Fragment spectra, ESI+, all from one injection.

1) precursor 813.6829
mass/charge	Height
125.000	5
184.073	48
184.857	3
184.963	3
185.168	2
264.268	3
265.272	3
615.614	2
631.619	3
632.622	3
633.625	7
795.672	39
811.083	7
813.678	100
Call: Lipid: SM 42:2;O2 (C47H93N2O6P, [M+H]+). Sum composition; the individual chains are not resolved. Elutes at 7.8 min.
Peak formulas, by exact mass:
813.678 C47H94N2O6P+ (precursor)
795.672 C47H92N2O5P+ (H2O lost)
633.625 C41H81N2O2+
264.268 C18H34N+
184.073 C5H15NO4P+
125.000 C2H6O4P+

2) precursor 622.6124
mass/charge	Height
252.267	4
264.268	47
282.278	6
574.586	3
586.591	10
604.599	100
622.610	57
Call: [M+H]+ of Cer 18:1;O2/22:0, C40H79NO3 (rule-based lipid annotation). Double-bond positions are not determined. Elutes at 7.8 min.
Peak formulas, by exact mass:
622.610 C40H80NO3+ (precursor)
604.599 C40H78NO2+ (H2O lost)
586.591 C40H76NO+ (2 H2O lost)
282.278 C18H36NO+
264.268 C18H34N+
252.267 C17H34N+

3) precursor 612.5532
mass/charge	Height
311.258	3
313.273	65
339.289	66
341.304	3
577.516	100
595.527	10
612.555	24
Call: Lipid: DG 16:0_18:1 (C37H70O5, [M+NH4]+). Elutes at 7.9 min.
Peak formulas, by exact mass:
612.555 C37H74NO5+ (precursor)
595.527 C37H71O5+ (NH3 lost)
577.516 C37H69O4+ (H2O + NH3 lost)
339.289 C21H39O3+
313.273 C19H37O3+

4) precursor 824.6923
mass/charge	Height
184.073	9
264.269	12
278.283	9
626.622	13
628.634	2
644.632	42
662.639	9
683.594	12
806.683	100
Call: Lipid HexCer 43:2;O2 (C49H93NO8, [M+H]+); chains and positions are not fixed. Estimated probability 0.99. Elutes at 8.0 min.
Peak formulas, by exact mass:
806.683 C49H92NO7+ (H2O lost)
644.632 C43H82NO2+
626.622 C43H80NO+
278.283 C19H36N+
264.269 C18H34N+

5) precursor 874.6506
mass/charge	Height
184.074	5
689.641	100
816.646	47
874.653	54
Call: Likely formula C48H92NO10P ([M+H]+, ion C48H93NO10P+). Estimated probability 1.00. Elutes at 8.0 min.
Peak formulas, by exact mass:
874.653 C48H93NO10P+ (precursor)
816.646 C46H91NO8P+ (C2H2O2 lost)
689.641 C45H85O4+
184.074 C5H15NO4P+

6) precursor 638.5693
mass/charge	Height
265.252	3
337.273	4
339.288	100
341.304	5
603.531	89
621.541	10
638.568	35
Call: Fragments are those of a diacylglycerol. Mass fits DG 18:1_18:1, C39H72O5, as [M+NH4]+. Chain lengths come from the fragments; sn-positions and double-bond positions are open. Elutes at 8.0 min.
Peak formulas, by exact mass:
638.568 C39H76NO5+ (precursor)
621.541 C39H73O5+ (NH3 lost)
603.531 C39H71O4+ (H2O + NH3 lost)
341.304 C21H41O3+
339.288 C21H39O3+
337.273 C21H37O3+

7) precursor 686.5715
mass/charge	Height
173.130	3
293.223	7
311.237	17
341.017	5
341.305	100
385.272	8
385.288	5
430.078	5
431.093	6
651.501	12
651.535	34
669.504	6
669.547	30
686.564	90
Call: Level 3: DG 18:0_22:6 | C43H72O5 | [M+NH4]+. Elutes at 8.0 min.
Peak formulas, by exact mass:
686.564 C43H76NO5+ (precursor)
669.547 C43H73O5+ (NH3 lost)
651.535 C43H71O4+ (H2O + NH3 lost)
385.272 C25H37O3+
341.305 C21H41O3+
311.237 C22H31O+

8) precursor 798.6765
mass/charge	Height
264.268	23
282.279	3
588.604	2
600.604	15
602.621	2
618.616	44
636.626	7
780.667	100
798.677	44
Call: Likely formula C47H91NO8 ([M+H]+, ion C47H92NO8+). Estimated probability 1.00. Elutes at 8.0 min.
Peak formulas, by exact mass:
798.677 C47H92NO8+ (precursor)
780.667 C47H90NO7+ (H2O lost)
636.626 C41H82NO3+
618.616 C41H80NO2+
600.604 C41H78NO+
264.268 C18H34N+

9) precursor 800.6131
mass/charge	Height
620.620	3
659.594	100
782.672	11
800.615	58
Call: phosphatidylethanolamine; PE 40:2; C45H86NO8P; [M+H]+. Sum composition; the individual chains are not resolved. Elutes at 8.0 min.
Peak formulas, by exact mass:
800.615 C45H87NO8P+ (precursor)
659.594 C43H79O4+

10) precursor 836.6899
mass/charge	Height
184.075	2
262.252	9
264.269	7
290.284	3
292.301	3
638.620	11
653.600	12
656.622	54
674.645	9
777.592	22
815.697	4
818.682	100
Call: Likely formula C50H93NO8 ([M+H]+, ion C50H94NO8+). Likely class: Sphingolipids. Estimated probability 0.98. Elutes at 8.0 min.
Peak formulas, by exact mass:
818.682 C50H92NO7+ (H2O lost)
674.645 C44H84NO3+
656.622 C40H82NO5+
264.269 C18H34N+
262.252 C18H32N+

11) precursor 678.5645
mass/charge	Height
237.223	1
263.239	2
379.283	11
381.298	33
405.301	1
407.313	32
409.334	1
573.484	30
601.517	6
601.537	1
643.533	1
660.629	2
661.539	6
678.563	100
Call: Likely formula C41H72O6 ([M+NH4]+, ion C41H76NO6+). Likely class: Glycerolipids. Estimated probability 0.99. Elutes at 8.0 min.
Peak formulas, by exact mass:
678.563 C41H76NO6+ (precursor)
661.539 C41H73O6+ (NH3 lost)
601.517 C39H69O4+ (C2H7NO2 lost)
573.484 C37H65O4+
407.313 C25H43O4+
381.298 C23H41O4+
379.283 C23H39O4+

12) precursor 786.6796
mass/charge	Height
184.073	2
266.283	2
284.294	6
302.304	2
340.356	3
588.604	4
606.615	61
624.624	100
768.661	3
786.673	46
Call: [M+H]+ of C46H91NO8. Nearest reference: HexCer 40:0;O2; the fit is partial. Only the total of carbons and double bonds is known. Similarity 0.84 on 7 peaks. Elutes at 8.0 min.
Peak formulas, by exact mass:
786.673 C46H92NO8+ (precursor)
624.624 C40H82NO3+
606.615 C40H80NO2+
340.356 C22H46NO+
302.304 C18H40NO2+
284.294 C18H38NO+
266.283 C18H36N+

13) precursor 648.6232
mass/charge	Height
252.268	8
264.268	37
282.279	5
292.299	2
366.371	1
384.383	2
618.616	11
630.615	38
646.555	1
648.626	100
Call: Lipid: Cer 18:1;O2/24:1 (C42H81NO3, [M+H]+). Elutes at 8.1 min.
Peak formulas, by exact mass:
648.626 C42H82NO3+ (precursor)
630.615 C42H80NO2+ (H2O lost)
618.616 C41H80NO2+ (CH2O lost)
384.383 C24H50NO2+
292.299 C20H38N+
282.279 C18H36NO+
264.268 C18H34N+
252.268 C17H34N+

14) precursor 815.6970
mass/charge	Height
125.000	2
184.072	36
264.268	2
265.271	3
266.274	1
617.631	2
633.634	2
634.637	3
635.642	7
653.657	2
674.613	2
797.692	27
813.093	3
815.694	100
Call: [M+H]+ of SM 42:1;O2, C47H95N2O6P (rule-based lipid annotation). Elutes at 8.3 min.
Peak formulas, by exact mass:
815.694 C47H96N2O6P+ (precursor)
797.692 C47H94N2O5P+ (H2O lost)
635.642 C41H83N2O2+
633.634 C46H81+
617.631 C41H81N2O+
264.268 C18H34N+
184.072 C5H15NO4P+
125.000 C2H6O4P+

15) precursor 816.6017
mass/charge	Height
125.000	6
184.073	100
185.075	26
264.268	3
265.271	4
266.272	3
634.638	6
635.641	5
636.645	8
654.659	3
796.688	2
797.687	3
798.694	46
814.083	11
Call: No confident match or formula. Elutes at 8.3 min.

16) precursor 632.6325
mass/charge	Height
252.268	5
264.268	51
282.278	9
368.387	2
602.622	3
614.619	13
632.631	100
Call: Ion formula C42H82NO2+; adduct and structure open. Estimated probability 1.00. Elutes at 8.3 min.
Peak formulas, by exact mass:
632.631 C42H82NO2+ (precursor)
614.619 C42H80NO+ (H2O lost)
602.622 C41H80NO+ (CH2O lost)
368.387 C24H50NO+
282.278 C18H36NO+
264.268 C18H34N+
252.268 C17H34N+

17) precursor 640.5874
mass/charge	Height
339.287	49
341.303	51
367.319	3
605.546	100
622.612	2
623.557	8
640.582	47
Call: Head-group and chain ions give diacylglycerol: DG 18:0_18:1, C39H74O5, [M+NH4]+. Chain lengths come from the fragments; sn-positions and double-bond positions are open. Elutes at 8.3 min.
Peak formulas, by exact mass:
640.582 C39H78NO5+ (precursor)
623.557 C39H75O5+ (NH3 lost)
605.546 C39H73O4+ (H2O + NH3 lost)
341.303 C21H41O3+
339.287 C21H39O3+

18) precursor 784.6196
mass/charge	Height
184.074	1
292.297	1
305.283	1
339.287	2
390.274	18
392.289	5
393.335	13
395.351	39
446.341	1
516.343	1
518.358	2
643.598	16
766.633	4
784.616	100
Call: Likely formula C45H86NO7P ([M+H]+, ion C45H87NO7P+). Estimated probability 0.99. Elutes at 8.3 min.
Peak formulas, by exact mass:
784.616 C45H87NO7P+ (precursor)
518.358 C27H53NO6P+
395.351 C25H47O3+
393.335 C25H45O3+
392.289 C24H40O4+•
390.274 C20H41NO4P+
339.287 C21H39O3+

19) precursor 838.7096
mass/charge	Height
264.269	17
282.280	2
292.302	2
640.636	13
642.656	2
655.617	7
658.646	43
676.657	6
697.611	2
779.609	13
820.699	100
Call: Likely formula C50H95NO8 ([M+H]+, ion C50H96NO8+). Estimated probability 0.99. Elutes at 8.3 min.
Peak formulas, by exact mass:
820.699 C50H94NO7+ (H2O lost)
676.657 C44H86NO3+
658.646 C44H84NO2+
264.269 C18H34N+

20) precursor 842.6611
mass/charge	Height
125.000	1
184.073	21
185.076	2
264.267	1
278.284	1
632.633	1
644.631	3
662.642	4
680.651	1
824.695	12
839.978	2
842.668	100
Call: phosphatidylcholine; PC 40:2; C48H92NO8P; [M+H]+. Only the total of carbons and double bonds is known. Elutes at 8.3 min.
Peak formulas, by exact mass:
842.668 C48H93NO8P+ (precursor)
662.642 C43H84NO3+
644.631 C43H82NO2+
184.073 C5H15NO4P+
125.000 C2H6O4P+

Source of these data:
Species: Mus musculus
Study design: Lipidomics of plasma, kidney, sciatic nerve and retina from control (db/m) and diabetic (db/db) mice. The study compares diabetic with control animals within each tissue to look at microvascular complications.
Sample metadata: enos background: +/+; genotype: db/m; material: sciatic nerve; health: control
Data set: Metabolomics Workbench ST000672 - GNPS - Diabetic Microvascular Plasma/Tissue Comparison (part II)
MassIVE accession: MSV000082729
